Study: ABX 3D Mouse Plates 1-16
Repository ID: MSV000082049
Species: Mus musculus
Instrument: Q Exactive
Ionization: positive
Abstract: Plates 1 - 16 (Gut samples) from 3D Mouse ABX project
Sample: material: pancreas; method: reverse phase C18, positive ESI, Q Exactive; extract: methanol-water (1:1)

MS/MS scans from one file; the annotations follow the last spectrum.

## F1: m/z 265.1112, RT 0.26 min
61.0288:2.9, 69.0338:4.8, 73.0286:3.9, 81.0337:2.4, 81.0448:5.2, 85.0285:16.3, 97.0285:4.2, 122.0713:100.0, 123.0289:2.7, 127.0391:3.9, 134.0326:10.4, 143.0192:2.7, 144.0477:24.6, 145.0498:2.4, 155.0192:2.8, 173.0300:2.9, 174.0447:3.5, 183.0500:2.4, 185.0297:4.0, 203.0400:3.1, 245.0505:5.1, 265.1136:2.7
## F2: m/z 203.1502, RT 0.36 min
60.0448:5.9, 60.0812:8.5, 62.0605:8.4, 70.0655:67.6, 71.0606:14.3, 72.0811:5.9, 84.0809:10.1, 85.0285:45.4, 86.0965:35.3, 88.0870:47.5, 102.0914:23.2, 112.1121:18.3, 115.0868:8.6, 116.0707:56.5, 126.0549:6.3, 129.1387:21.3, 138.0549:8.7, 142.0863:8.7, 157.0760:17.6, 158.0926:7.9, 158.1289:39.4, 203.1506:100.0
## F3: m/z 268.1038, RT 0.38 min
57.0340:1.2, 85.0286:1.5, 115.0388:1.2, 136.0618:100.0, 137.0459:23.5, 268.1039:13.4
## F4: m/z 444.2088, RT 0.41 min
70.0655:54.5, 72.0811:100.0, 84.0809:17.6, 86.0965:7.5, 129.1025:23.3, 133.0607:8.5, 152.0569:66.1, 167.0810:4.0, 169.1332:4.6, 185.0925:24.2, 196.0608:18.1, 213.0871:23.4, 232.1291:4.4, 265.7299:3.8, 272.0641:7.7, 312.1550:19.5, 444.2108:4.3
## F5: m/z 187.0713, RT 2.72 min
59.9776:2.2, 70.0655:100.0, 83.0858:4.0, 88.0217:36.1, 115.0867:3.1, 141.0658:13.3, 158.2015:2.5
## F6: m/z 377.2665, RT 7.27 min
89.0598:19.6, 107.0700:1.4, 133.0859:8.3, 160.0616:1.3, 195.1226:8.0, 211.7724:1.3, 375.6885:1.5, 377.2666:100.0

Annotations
F1 (265.1112): Assigned ions: 144.0477 C6H10NOS+, 122.0713 C6H8N3+, 81.0448 C4H5N2+, 69.0338 C4H5O+. Ion formula C12H17N4OS+; adduct and structure open. Class: Diazines. Confidence 1.00.
F2 (203.1502): Ion C8H19N4O2+, likely [M+H]+ of C8H18N4O2; structure open. Class: Carboxylic acids and derivatives. Confidence 0.80.
Chance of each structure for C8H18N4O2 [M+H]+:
Symmetric dimethylarginine, CN=C(NC)NCCCC(N)C(=O)O 23%
none of these 77%
F3 (268.1038): Fragment formulas: 137.0459 C5H5N4O+, 136.0618 C5H6N5+. Ion C10H14N5O4+, likely [M+H]+ of C10H13N5O4; structure open. Confidence 0.77.
Chance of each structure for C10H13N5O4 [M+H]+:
Adenosine, Nc1ncnc2c1ncn2C1OC(CO)C(O)C1O 38%
2-(hydroxymethyl)-5-(2-imino-1H-purin-9-yl)oxolane-3,4-diol, N=c1nc2c(c[nH]1)ncn2C1OC(CO)C(O)C1O 7%
2-(6-aminopurin-9-yl)-5-methoxyoxolane-3,4-diol, COC1OC(n2cnc3c(N)ncnc32)C(O)C1O 3%
none of these 52%
F4 (444.2088): Ion C18H30N5O8+, likely [M+H]+ of C18H29N5O8; structure open.
Chance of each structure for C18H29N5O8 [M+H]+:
CC(C)C(NC(=O)C1CCCN1C(=O)C(N)CC(=O)O)C(=O)NC(CC(N)=O)C(=O)O (in silico) 18%
none of these 82%
F5 (187.0713): Ion C7H11N2O4+, likely [M+H]+ of C7H10N2O4; structure open.
F6 (377.2665): Ion formula C21H38NaO4+; adduct and structure open. Another ion of the same compound would help confirm this. Confidence 0.97.
